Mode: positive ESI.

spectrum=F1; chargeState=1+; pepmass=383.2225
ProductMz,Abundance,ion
163.038,10000,
133.100,1260,
147.115,1074,
203.180,1021,
164.043,927,
109.101,870,C8H13+
161.131,728,
135.114,692,
123.117,386,C9H15+
81.069,364,C6H9+
[M+H]+ of 7-[(6-hydroxy-5,5,8a-trimethyl-2-methylidene-3,4,4a,6,7,8-hexahydro-1H-naphthalen-1-yl)methoxy]chromen-2-one (C24H30O4); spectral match. C=C1CCC2C(C)(C)C(O)CCC2(C)C1COc1ccc2ccc(=O)oc2c1. (Phenylpropanoids and polyketides / Coumarins and derivatives). RT 473 s.

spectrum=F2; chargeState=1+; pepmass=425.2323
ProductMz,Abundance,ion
163.038,10000,
203.180,1501,C15H23+
164.042,1173,
133.101,1066,
147.115,586,
119.085,441,C9H11+
161.133,425,C12H17+
107.086,389,
109.100,362,
95.086,299,
119.050,256,
121.102,255,
175.148,201,
C26H33O5+; most likely C26H32O5 as [M+H]+. No structure assigned. Class: Prenol lipids. (p = 0.84). RT 473 s.
Candidates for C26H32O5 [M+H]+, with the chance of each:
  CC(=O)OC1CCC(C)=C(CCC(C)=CCOc2ccc3ccc(=O)oc3c2)C1(C)C, p=0.19
  C=C1CCC2C(C)(C)C(OC(C)=O)CCC2(C)C1COc1ccc2ccc(=O)oc2c1, p=0.16
  C=C1CCC2C(C)(C)C(OC(C)=O)CCC2(C)C1COc1ccc2oc(=O)ccc2c1, p=0.03
  something else, p=0.62

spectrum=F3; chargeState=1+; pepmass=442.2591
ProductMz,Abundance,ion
163.039,10000,
365.211,8257,C24H29O3+ (C2H7NO2 lost)
366.214,2617,
203.179,2310,C15H23+
147.117,1150,C11H15+
164.043,948,
133.101,799,
119.084,589,
121.101,525,C9H13+
204.183,525,
109.100,518,C8H13+
95.085,481,C7H11+
161.131,433,
367.217,428,
107.085,363,C8H11+
123.117,335,C9H15+
135.118,329,
177.164,324,C13H21+
Level 3: C26H32O5 | [M+NH4]+ | Coumarin, 7-((decahydro-6-hydroxy-5,5,8a-trimethyl-2-methylene-1-naphthyl)methoxy)-, acetate or isomer | C=C1CCC2C(C)(C)C(OC(C)=O)CCC2(C)C1COc1ccc2ccc(=O)oc2c1. (Phenylpropanoids and polyketides / Coumarins and derivatives). RT 477 s.

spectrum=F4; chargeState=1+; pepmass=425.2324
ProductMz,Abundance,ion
163.039,10000,
365.211,3486,C24H29O3+ (C2H4O2 lost)
203.179,1528,C15H23+
147.116,1158,C11H15+
133.101,1046,
164.041,947,
366.214,941,
107.086,711,C8H11+
119.085,677,C9H11+
109.101,675,C8H13+
95.085,511,C7H11+
161.132,380,
121.100,345,
123.117,290,
175.039,284,
135.116,280,
105.070,275,
204.183,208,
C26H33O5+; most likely C26H32O5 as [M+H]+. No structure assigned. Class: Prenol lipids. (p = 0.84). RT 478 s.
Candidates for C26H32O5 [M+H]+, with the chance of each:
  CC(=O)OC1CCC(C)=C(CCC(C)=CCOc2ccc3ccc(=O)oc3c2)C1(C)C, p=0.19
  C=C1CCC2C(C)(C)C(OC(C)=O)CCC2(C)C1COc1ccc2ccc(=O)oc2c1, p=0.16
  C=C1CCC2C(C)(C)C(OC(C)=O)CCC2(C)C1COc1ccc2oc(=O)ccc2c1, p=0.03
  something else, p=0.62

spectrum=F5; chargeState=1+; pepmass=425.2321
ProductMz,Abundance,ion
163.038,10000,
365.211,3750,C24H29O3+ (C2H4O2 lost)
203.178,2025,C15H23+
147.116,1326,C11H15+
164.042,1085,
133.101,992,
366.214,944,
161.133,723,C12H17+
107.085,715,C8H11+
109.100,698,C8H13+
95.085,643,C7H11+
119.085,637,C9H11+
121.101,436,C9H13+
135.116,343,
105.070,334,
175.038,327,
204.181,289,
123.117,253,
C26H33O5+; most likely C26H32O5 as [M+H]+. No structure assigned. Class: Prenol lipids. (p = 0.84). RT 480 s.
Candidates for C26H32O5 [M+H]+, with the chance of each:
  CC(=O)OC1CCC(C)=C(CCC(C)=CCOc2ccc3ccc(=O)oc3c2)C1(C)C, p=0.19
  C=C1CCC2C(C)(C)C(OC(C)=O)CCC2(C)C1COc1ccc2ccc(=O)oc2c1, p=0.16
  C=C1CCC2C(C)(C)C(OC(C)=O)CCC2(C)C1COc1ccc2oc(=O)ccc2c1, p=0.03
  something else, p=0.62

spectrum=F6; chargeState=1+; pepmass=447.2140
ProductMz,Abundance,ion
447.215,10000,C26H32NaO5+ precursor
387.192,9624,C24H28NaO3+ (C2H4O2 lost)
388.198,2751,
185.021,2671,C9H6NaO3+
163.038,557,
405.206,554,C26H29O4+ (H3NaO lost)
203.030,385,
186.027,279,
389.198,264,
C26H32NaO5+; most likely C26H32O5 as [M+Na]+. No structure assigned. (p = 0.97). RT 485 s.
Candidates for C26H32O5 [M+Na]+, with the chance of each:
  C=C1CCC2C(C)(C)C(OC(C)=O)CCC2(C)C1COc1ccc2ccc(=O)oc2c1, p=0.06
  CC(=O)OC1CC=C(C)C(CCC(C)=CCOc2ccc3oc(=O)ccc3c2)C1(C)C, p=0.04
  something else, p=0.90

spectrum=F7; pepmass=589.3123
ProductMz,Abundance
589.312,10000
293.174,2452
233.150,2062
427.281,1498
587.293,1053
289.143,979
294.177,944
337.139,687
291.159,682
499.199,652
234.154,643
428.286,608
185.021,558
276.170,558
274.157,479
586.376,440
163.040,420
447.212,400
Unknown. RT 486 s.

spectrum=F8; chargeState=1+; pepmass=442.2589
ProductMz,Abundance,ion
163.039,10000,
365.211,3228,C24H29O3+ (C2H7NO2 lost)
203.179,1885,C15H23+
147.116,1010,C11H15+
164.042,933,
133.102,923,
161.133,684,
107.085,659,C8H11+
366.217,638,
135.117,573,C10H15+
109.101,463,C8H13+
119.083,461,
204.183,449,
199.039,399,
121.101,341,C9H13+
387.194,293,
105.067,272,
148.124,240,
Level 3: C26H32O5 | [M+NH4]+ | Coumarin, 7-((decahydro-6-hydroxy-5,5,8a-trimethyl-2-methylene-1-naphthyl)methoxy)-, acetate or isomer | C=C1CCC2C(C)(C)C(OC(C)=O)CCC2(C)C1COc1ccc2ccc(=O)oc2c1. RT 490 s.

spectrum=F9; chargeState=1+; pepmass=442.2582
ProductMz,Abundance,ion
163.038,10000,
203.179,5186,C15H23+
365.211,2256,C24H29O3+ (C2H7NO2 lost)
147.115,1779,
133.100,1447,
161.132,1202,C12H17+
164.042,994,
204.182,945,
175.038,718,C10H7O3+
119.085,702,C9H11+
135.114,690,
121.100,640,
123.117,534,C9H15+
229.085,527,C14H13O3+
109.101,505,C8H13+
309.146,501,
148.119,491,
137.132,489,
[M+NH4]+ of C26H32O5. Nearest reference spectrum Coumarin, 7-((decahydro-6-hydroxy-5,5,8a-trimethyl-2-methylene-1-naphthyl)methoxy)-, acetate, C=C1CCC2C(C)(C)C(OC(C)=O)CCC2(C)C1COc1ccc2ccc(=O)oc2c1; the fit is partial, so an isomer is as likely. RT 492 s.

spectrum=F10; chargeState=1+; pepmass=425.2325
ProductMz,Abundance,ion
163.039,10000,
203.179,4783,C15H23+
147.116,4241,C11H15+
133.101,2310,
175.039,1819,C10H7O3+
161.132,1610,C12H17+
119.085,1422,C9H11+
135.117,1378,C10H15+
365.211,1156,C24H29O3+ (C2H4O2 lost)
105.070,1069,C8H9+
109.101,994,C8H13+
164.042,988,
204.183,966,
137.132,948,C10H17+
95.085,849,C7H11+
107.085,825,C8H11+
229.085,694,C14H13O3+
121.100,680,C9H13+
C26H33O5+; most likely C26H32O5 as [M+H]+. No structure assigned. Class: Prenol lipids. (p = 0.82). RT 493 s.
Candidates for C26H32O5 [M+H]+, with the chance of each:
  CC(=O)OC1CCC(C)=C(CCC(C)=CCOc2ccc3ccc(=O)oc3c2)C1(C)C, p=0.19
  C=C1CCC2C(C)(C)C(OC(C)=O)CCC2(C)C1COc1ccc2ccc(=O)oc2c1, p=0.16
  C=C1CCC2C(C)(C)C(OC(C)=O)CCC2(C)C1COc1ccc2oc(=O)ccc2c1, p=0.03
  something else, p=0.62

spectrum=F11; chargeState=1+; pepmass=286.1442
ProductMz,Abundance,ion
201.054,10000,C12H9O3+ (C5H11N lost)
135.043,4756,C8H7O2+
286.146,1758,C17H20NO3+ precursor
202.058,1718,
171.045,1660,
115.055,1528,
143.048,1311,C10H7O+
173.062,750,
284.331,676,
159.041,475,
144.053,469,
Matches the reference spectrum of Piperine. Formula C17H19NO3, ion [M+H]+, structure O=C(C=CC=Cc1ccc2c(c1)OCO2)N1CCCCC1. Compound class: Alkaloids and derivatives. RT 500 s.

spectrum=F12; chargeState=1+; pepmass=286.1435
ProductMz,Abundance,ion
201.054,10000,C12H9O3+ (C5H11N lost)
135.044,4917,C8H7O2+
284.296,2203,
286.145,1962,C17H20NO3+ precursor
115.054,1901,C9H7+
143.049,1775,C10H7O+
171.044,1241,C11H7O2+
202.057,1135,
173.060,847,C11H9O2+
151.096,646,
159.042,545,
138.091,535,
[M+H]+, C17H19NO3, O=C(C=CC=Cc1ccc2c(c1)OCO2)N1CCCCC1, Piperine [level 2]. RT 526 s.

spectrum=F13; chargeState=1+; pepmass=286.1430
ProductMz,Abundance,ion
201.055,10000,C12H9O3+ (C5H11N lost)
135.044,4890,C8H7O2+
143.048,2366,C10H7O+
284.295,2181,
171.044,1984,C11H7O2+
286.144,1510,C17H20NO3+ precursor
202.058,1234,
115.052,1185,
138.091,861,
173.059,692,C11H9O2+
136.045,619,
151.096,542,
159.042,527,
161.059,406,
Piperine, C17H19NO3, [M+H]+, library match (level 2). SMILES C1CCCCN1C(=O)C=CC=Cc1ccc2c(c1)OCO2. RT 531 s.

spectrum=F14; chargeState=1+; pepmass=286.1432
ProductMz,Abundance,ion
201.054,10000,C12H9O3+ (C5H11N lost)
135.044,4448,C8H7O2+
143.049,2637,C10H7O+
115.054,2133,C9H7+
171.045,1949,
286.142,1588,C17H20NO3+ precursor
202.057,865,
112.075,803,C6H10NO+
159.045,683,
173.061,670,
138.088,625,
151.096,491,
136.048,402,
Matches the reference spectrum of Piperine. Formula C17H19NO3, ion [M+H]+, structure O=C(C=CC=Cc1ccc2c(c1)OCO2)N1CCCCC1. Class: Alkaloids and derivatives. RT 532 s.

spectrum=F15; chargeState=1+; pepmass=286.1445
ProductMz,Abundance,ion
201.054,10000,C12H9O3+ (C5H11N lost)
135.043,4001,C8H7O2+
143.048,2737,
284.296,2690,
171.045,2238,C11H7O2+
115.055,2104,C9H7+
286.143,1912,C17H20NO3+ precursor
202.058,1616,
138.090,698,
151.096,648,
173.058,591,
117.071,464,
136.045,408,
112.076,392,C6H10NO+
C17H19NO3, seen as [M+H]+. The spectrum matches Piperine, O=C(C=CC=Cc1ccc2c(c1)OCO2)N1CCCCC1 (MSI level 2). RT 537 s.

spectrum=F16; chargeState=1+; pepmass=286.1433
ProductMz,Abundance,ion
201.054,10000,C12H9O3+ (C5H11N lost)
135.045,4644,C8H7O2+
284.295,3843,
115.052,2462,
143.049,1869,C10H7O+
171.043,1771,C11H7O2+
286.146,1179,C17H20NO3+ precursor
159.044,983,C10H7O2+
173.058,878,
202.058,833,
151.100,659,
112.071,382,
88.073,313,
138.092,309,
203.063,309,
[M+H]+, C17H19NO3, O=C(C=CC=Cc1ccc2c(c1)OCO2)N1CCCCC1, Piperine [level 2]. Belongs to Alkaloids and derivatives. RT 545 s.

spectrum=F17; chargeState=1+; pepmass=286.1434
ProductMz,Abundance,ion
201.054,10000,C12H9O3+ (C5H11N lost)
135.043,3999,C8H7O2+
171.042,2094,
143.048,1979,C10H7O+
286.146,1680,C17H20NO3+ precursor
115.054,1309,C9H7+
202.058,1184,
173.063,1021,
138.089,558,
159.045,515,C10H7O2+
201.004,453,
151.098,410,
172.051,374,
117.071,371,
136.047,302,
112.076,289,C6H10NO+
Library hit: Piperine; C17H19NO3; [M+H]+; O=C(C=CC=Cc1ccc2c(c1)OCO2)N1CCCCC1. (Alkaloids and derivatives). RT 562 s.

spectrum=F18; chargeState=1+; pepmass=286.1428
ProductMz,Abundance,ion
201.054,10000,C12H9O3+ (C5H11N lost)
135.043,4050,
143.049,3201,C10H7O+
171.043,1984,C11H7O2+
115.054,1893,C9H7+
284.293,1354,
202.057,933,
286.139,924,
173.058,652,C11H9O2+
138.092,543,
159.043,506,C10H7O2+
228.896,475,
112.079,466,
151.104,441,
136.047,418,
238.883,342,
84.090,223,
251.910,218,
[M+H]+ of Piperine (C17H19NO3); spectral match. O=C(C=CC=Cc1ccc2c(c1)OCO2)N1CCCCC1. RT 585 s.

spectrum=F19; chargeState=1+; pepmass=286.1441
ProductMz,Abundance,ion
201.054,10000,C12H9O3+ (C5H11N lost)
135.043,5825,C8H7O2+
143.049,2727,C10H7O+
171.044,2544,C11H7O2+
115.053,1864,C9H7+
286.145,1225,C17H20NO3+ precursor
173.060,938,C11H9O2+
202.057,730,
159.045,625,
228.894,586,
138.091,573,
151.097,539,
112.076,534,C6H10NO+
115.964,398,
136.047,379,
210.883,376,
144.052,349,
117.070,310,C9H9+
Neutral formula C17H19NO3 ([M+H]+); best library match Piperine, SMILES O=C(C=CC=Cc1ccc2c(c1)OCO2)N1CCCCC1. Class: Alkaloids and derivatives. RT 597 s.

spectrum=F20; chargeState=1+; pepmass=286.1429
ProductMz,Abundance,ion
201.054,10000,C12H9O3+ (C5H11N lost)
135.043,5317,C8H7O2+
171.043,2661,C11H7O2+
115.053,2289,C9H7+
286.142,2273,C17H20NO3+ precursor
143.047,2045,
202.059,1169,
173.058,781,C11H9O2+
138.091,765,
228.896,623,
159.045,537,
136.047,472,
210.883,456,
112.075,399,C6H10NO+
115.961,356,
151.098,343,
230.887,300,
116.057,298,
Neutral formula C17H19NO3 ([M+H]+); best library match Piperine, SMILES O=C(C=CC=Cc1ccc2c(c1)OCO2)N1CCCCC1. Class: Alkaloids and derivatives. RT 629 s.

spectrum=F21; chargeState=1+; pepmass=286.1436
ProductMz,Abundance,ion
201.055,10000,C12H9O3+ (C5H11N lost)
135.044,5171,C8H7O2+
143.049,3184,C10H7O+
115.054,2246,C9H7+
171.043,2037,C11H7O2+
228.894,1543,
173.059,1145,C11H9O2+
286.143,1123,C17H20NO3+ precursor
210.883,848,
202.059,734,
159.043,668,C10H7O2+
233.900,617,
238.879,574,
115.963,551,
230.889,501,
256.888,490,
138.092,488,C8H12NO+
116.972,455,
Ion formula C17H20NO3+; adduct and structure open. Class: Benzodioxoles. (p = 1.00). RT 662 s.

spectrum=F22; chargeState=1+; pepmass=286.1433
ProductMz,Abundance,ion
201.054,10000,C12H9O3+ (C5H11N lost)
135.043,5312,C8H7O2+
115.054,3164,C9H7+
228.894,3042,
143.048,2556,C10H7O+
233.898,2144,
210.883,2045,
171.044,1761,C11H7O2+
230.888,1622,
116.969,1523,
202.058,1454,
286.147,1384,
220.870,1373,
133.976,1170,
192.873,1083,
118.966,985,
246.905,939,
229.895,921,
Ion formula C17H20NO3+; adduct and structure open. Class: Benzodioxoles. (p = 1.00). RT 693 s.

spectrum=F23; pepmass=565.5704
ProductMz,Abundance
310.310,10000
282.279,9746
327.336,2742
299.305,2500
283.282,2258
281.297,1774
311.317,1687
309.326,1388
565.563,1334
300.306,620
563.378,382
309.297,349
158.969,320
Unknown. RT 785 s.

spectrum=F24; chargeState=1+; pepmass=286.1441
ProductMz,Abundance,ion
201.054,10000,C12H9O3+ (C5H11N lost)
135.043,4629,
143.049,2683,C10H7O+
115.053,1980,
171.042,1639,
286.144,1503,C17H20NO3+ precursor
226.892,828,
173.059,782,C11H9O2+
69.070,749,C5H9+
202.057,709,
151.099,686,
208.881,567,
86.093,499,
201.012,476,
C17H19NO3, seen as [M+H]+. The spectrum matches Piperine, O=C(C=CC=Cc1ccc2c(c1)OCO2)N1CCCCC1 (MSI level 2). RT 808 s.

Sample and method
Source given for the study: food metagenome
MS platform: maXis
This injection: extract: ethanol-water (19:1); food category: food_source_plant; method: C18 reverse phase UHPLC, ESI positive, Bruker maXis impact HD; setting: solid material, frozen; material: Asafoetida_powder
Project: GFOP - Food - Beverage - Data set 1
